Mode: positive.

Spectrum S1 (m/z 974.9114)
69.0707	162 C5H9+
71.0864	117 C5H11+
79.0549	86 C6H7+
81.0706	285 C6H9+
81.0943	13
83.0864	165 C6H11+
85.1019	83 C6H13+
88.1128	999
89.1160	79
90.9773	17
93.0707	72 C7H9+
95.0862	296 C7H11+
96.0894	17
97.1019	143 C7H13+
102.1284	22
107.0861	36
109.1017	128 C8H13+
111.1170	68 C8H15+
116.1437	18
121.1016	60 C9H13+
123.1174	65 C9H15+
135.1171	71 C10H15+
150.0580	17
265.2536	35
575.5038	76 C37H67O4+
603.5339	394
604.5374	99
673.6129	81 C44H81O4+
675.5209	27
675.6299	607 C44H83O4+
676.6321	147
677.6440	158 C44H85O4+
678.6448	22
701.6414	32
703.6521	25
738.7802	16
Annotation?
The ion is C62H120NO6+. Class: Glycerolipids. Elutes at 14.1 min.

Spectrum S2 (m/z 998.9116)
69.0706	88 C5H9+
79.0550	99 C6H7+
81.0706	648 C6H9+
83.0861	215 C6H11+
85.1021	62 C6H13+
88.1129	865
90.9778	69
93.0702	217 C7H9+
95.0861	626 C7H11+
97.1020	135 C7H13+
107.0856	58 C8H11+
109.1016	293 C8H13+
121.1020	77 C9H13+
123.1173	77 C9H15+
133.1009	75 C10H13+
138.9894	60
254.7541	56
261.2195	102
263.2366	134
264.2089	69
599.5052	854 C39H67O4+
600.5041	137 C38H66NO4+
701.6464	999 C46H85O4+
702.6472	316
703.6575	108
What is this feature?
The ion is C64H120NO6+. Class: Glycerolipids. Elutes at 13.9 min.

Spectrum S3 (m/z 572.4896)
57.0706	31
59.0612	54
71.0863	64 C5H11+
74.0972	999
75.1005	47
81.0707	64 C6H9+
85.1019	54 C6H13+
88.1129	38
90.9772	12
91.9365	21
95.0863	52 C7H11+
102.1283	191
155.1434	71 C10H19O+
184.0732	16
306.8128	11
316.7979	12
334.8074	10
361.7934	11
383.3159	274 C23H43O4+
384.3195	44
424.8027	33
513.8426	12
What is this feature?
The ion is C33H66NO6+. Class: Glycerolipids. Elutes at 17.2 min.

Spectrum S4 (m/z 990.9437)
69.0707	300 C5H9+
71.0864	391 C5H11+
79.0550	139 C6H7+
81.0706	626 C6H9+
83.0863	355 C6H11+
85.1020	415 C6H13+
88.1127	648
91.9289	193
95.0863	793 C7H11+
97.1019	346 C7H13+
102.1282	114
109.1018	335 C8H13+
111.1173	241 C8H15+
121.1014	124 C9H13+
123.1171	92 C9H15+
205.2526	61
363.0034	62
434.2443	67
577.5173	419
605.5527	851 C39H73O4+
606.5502	142 C38H72NO4+
689.6474	839 C45H85O4+
690.6491	92
691.6597	999 C45H87O4+
692.6647	290
717.6761	466 C47H89O4+
718.6846	111
757.7198	64
Best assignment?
The ion is C63H124NO6+. Class: Glycerolipids. Elutes at 14.4 min.

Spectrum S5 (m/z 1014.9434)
71.0863	47 C5H11+
79.0551	43 C6H7+
81.0706	264 C6H9+
83.0863	229 C6H11+
85.1018	23
88.1129	29
93.0705	79 C7H9+
95.0862	273 C7H11+
97.1018	166 C7H13+
107.0861	46 C8H11+
109.1016	138 C8H13+
111.1174	65 C8H15+
121.1014	101 C9H13+
123.1171	61 C9H15+
125.1329	19
135.1172	73 C10H15+
137.1328	21
149.1324	34
151.1487	22
163.1483	18
247.2435	18
265.2525	45 C18H33O+
303.3062	20
321.3157	72 C22H41O+
603.5376	10
659.5976	999 C43H79O4+
660.6016	272
715.6601	338 C47H87O4+
716.6630	121
997.9132	11
1014.9482	33 C65H124NO6+ (precursor)
What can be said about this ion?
triacylglycerol; TG 62:3; C65H120O6; [M+NH4]+. Elutes at 14.1 min.

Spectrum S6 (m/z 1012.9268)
71.0863	48 C5H11+
79.0549	79 C6H7+
81.0706	440 C6H9+
83.0863	196 C6H11+
88.1127	30
91.0549	45 C7H7+
93.0706	101 C7H9+
95.0862	375 C7H11+
97.0654	13
97.1019	146 C7H13+
102.1280	14
107.0858	65 C8H11+
109.1018	168 C8H13+
111.1173	54 C8H15+
119.0860	25
121.1017	87 C9H13+
123.1171	91 C9H15+
133.1018	30
135.1170	55 C10H15+
137.1327	38
147.1175	25
149.1328	34
161.1323	14
163.1485	22
263.2375	45 C18H31O+
303.3052	23
321.3159	60 C22H41O+
395.3535	35
657.5820	999 C43H77O4+
658.5840	257
659.5947	28
713.6415	41
715.6595	357 C47H87O4+
716.6625	102
995.8900	37
1012.9297	54 C65H122NO6+ (precursor)
Identity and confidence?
[M+NH4]+ of TG 62:4, C65H118O6 (rule-based lipid annotation). Elutes at 13.9 min.

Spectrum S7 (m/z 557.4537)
59.0612	999 C2H7N2+
60.0647	20
74.0972	183 C4H12N+
80.9485	45
88.1128	239 C5H14N+
90.9773	77
91.9357	23
135.0033	35
143.1264	20
183.8852	20
347.2331	21
400.4330	20
541.8734	26
544.9771	22
Identity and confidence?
The ion is C31H61N2O6+. Another ion of the same compound would help confirm this. Elutes at 17.2 min.

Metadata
Organism or sample type: Homo sapiens
Study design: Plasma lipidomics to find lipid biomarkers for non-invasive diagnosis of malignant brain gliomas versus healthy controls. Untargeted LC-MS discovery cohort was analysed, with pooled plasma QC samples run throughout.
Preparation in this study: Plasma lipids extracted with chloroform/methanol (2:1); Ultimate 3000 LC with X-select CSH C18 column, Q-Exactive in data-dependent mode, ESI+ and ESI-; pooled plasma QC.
Extract: chloroform/methanol (2:1)
Material: plasma
Dataset: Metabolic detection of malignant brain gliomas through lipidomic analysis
